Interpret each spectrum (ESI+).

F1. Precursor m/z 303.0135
145.0283	2
147.0440	1
150.0551	3
153.0184	2
173.0235	4
191.0339	2
201.0183	10
203.0340	2	C11H7O4+ (loss of C3O4)
219.0290	2	C11H7O5+ (loss of C3O3)
229.0133	8
229.0480	2
231.0288	2	C12H7O5+ (loss of C2O3)
247.0239	8	C12H7O6+ (loss of C2O2)
257.0080	19
259.0230	2
275.0186	15	C13H7O7+ (loss of CO)
285.0031	14
303.0143	100	C14H7O8+ (precursor)
-> Neutral formula C14H6O8 ([M+H]+); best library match Ellagic acid, SMILES O=c1oc2c(O)c(O)cc3c(=O)oc4c(O)c(O)cc1c4c23. Compound class: Phenylpropanoids and polyketides > Tannins. Collision energy 27.5.

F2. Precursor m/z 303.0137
56.9657	3
98.9759	2
119.0192	2
145.0269	2
147.0435	2
173.0232	5
191.0342	2
193.0017	2
201.0184	11
219.0312	2
229.0134	9
231.0287	2	C12H7O5+ (loss of C2O3)
247.0239	9	C12H7O6+ (loss of C2O2)
257.0081	21
259.0239	3	C13H7O6+ (loss of CO2)
275.0187	17	C13H7O7+ (loss of CO)
285.0030	15
303.0136	100	C14H7O8+ (precursor)
-> [M+H]+, C14H6O8, c12oc(=O)c3cc(O)c(O)c4oc(=O)c(cc(O)c1O)c2c43, Ellagic acid [level 2] Regioisomers cannot be ruled out by MS2. Class: Phenylpropanoids and polyketides / Tannins. Collision energy 27.5.

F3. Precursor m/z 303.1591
67.0551	40	C5H7+
79.0550	25	C6H7+
81.0706	29	C6H9+
91.0549	18	C7H7+
93.0705	37	C7H9+
95.0861	20	C7H11+
107.0861	16	C8H11+
135.1171	27	C10H15+
137.0599	19	C8H9O2+
139.0391	85	C7H7O3+
151.0393	19	C8H7O3+
153.0184	91	C7H5O4+
165.0186	16	C8H5O4+
165.0549	35	C9H9O3+
167.0341	22	C8H7O4+
183.0294	17
285.1484	21	C18H21O3+ (loss of H2O)
303.1593	100	C18H23O4+ (precursor)
-> The ion is C18H23O4+. (p = 1.00). Collision energy 27.5.

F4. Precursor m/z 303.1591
67.0551	10	C5H7+
79.0550	22	C6H7+
81.0706	9	C6H9+
91.0548	11	C7H7+
93.0705	41	C7H9+
95.0499	4
95.0862	8	C7H11+
105.0703	6	C8H9+
107.0859	17	C8H11+
133.1015	6	C10H13+
135.1170	36	C10H15+
139.0390	19	C7H7O3+
153.0183	100	C7H5O4+
177.1279	5	C12H17O+
181.0496	8	C9H9O4+
183.0288	5
285.1489	7	C18H21O3+ (loss of H2O)
303.1593	29	C18H23O4+ (precursor)
-> The ion is C18H23O4+. (p = 1.00). Collision energy 27.5.

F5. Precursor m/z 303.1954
55.0551	21	C4H7+
67.0551	92	C5H7+
79.0549	55	C6H7+
81.0706	87	C6H9+
91.0548	27	C7H7+
93.0704	61	C7H9+
95.0861	69	C7H11+
107.0860	50	C8H11+
109.1016	57	C8H13+
121.1014	30	C9H13+
153.0183	30
153.0546	49	C8H9O3+
163.1484	30	C12H19+
183.0288	37
187.1481	26	C14H19+
257.1900	26	C18H25O+ (loss of CH2O2)
285.1852	39	C19H25O2+ (loss of H2O)
303.1952	100	C19H27O3+ (precursor)
-> The ion is C19H27O3+. (p = 1.00). Collision energy 27.5.

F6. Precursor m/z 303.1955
67.0551	89	C5H7+
79.0549	52	C6H7+
81.0706	85	C6H9+
91.0549	32	C7H7+
93.0705	63	C7H9+
95.0861	76	C7H11+
105.0704	18	C8H9+
107.0860	47	C8H11+
109.1017	48	C8H13+
121.1013	34	C9H13+
153.0184	39
153.0548	54	C8H9O3+
163.1481	27	C12H19+
183.0294	20
187.1484	27	C14H19+
257.1900	26	C18H25O+ (loss of CH2O2)
285.1852	41	C19H25O2+ (loss of H2O)
303.1956	100	C19H27O3+ (precursor)
-> The ion is C19H27O3+. (p = 1.00). Collision energy 27.5.

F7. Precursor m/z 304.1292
68.0505	3
173.0711	2
213.1029	4	C13H13N2O+ (loss of C2H5NO3)
226.0977	9	C13H12N3O+ (loss of C2H6O3)
227.1054	44	C13H13N3O+•
228.1131	12	C13H14N3O+ (loss of C2H4O3)
240.1132	41	C14H14N3O+ (loss of CH2O2 + H2O)
256.1082	100	C14H14N3O2+ (loss of CH4O2)
268.1082	33	C15H14N3O2+ (loss of 2 H2O)
286.1187	83	C15H16N3O3+ (loss of H2O)
304.1292	42	C15H18N3O4+ (precursor)
-> Best ion formula, uncertain: C15H18N3O4+. (p = 0.84). Collision energy 27.5.

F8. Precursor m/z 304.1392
69.0343	2
79.0549	5	C6H7+
81.0581	3
81.0706	4
85.0290	5	C4H5O2+
96.0813	8	C6H10N+
124.0759	100	C7H10NO+
142.0863	17	C7H12NO2+
-> The ion is C13H22NO7+. (p = 1.00). Collision energy 27.5.

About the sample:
Organism listed for the study: Syzygium hancei
Mass spectrometer: Q Exactive
Dataset: Reference metabolome of Syzygium hancei, several tissues, redundant spectra removed
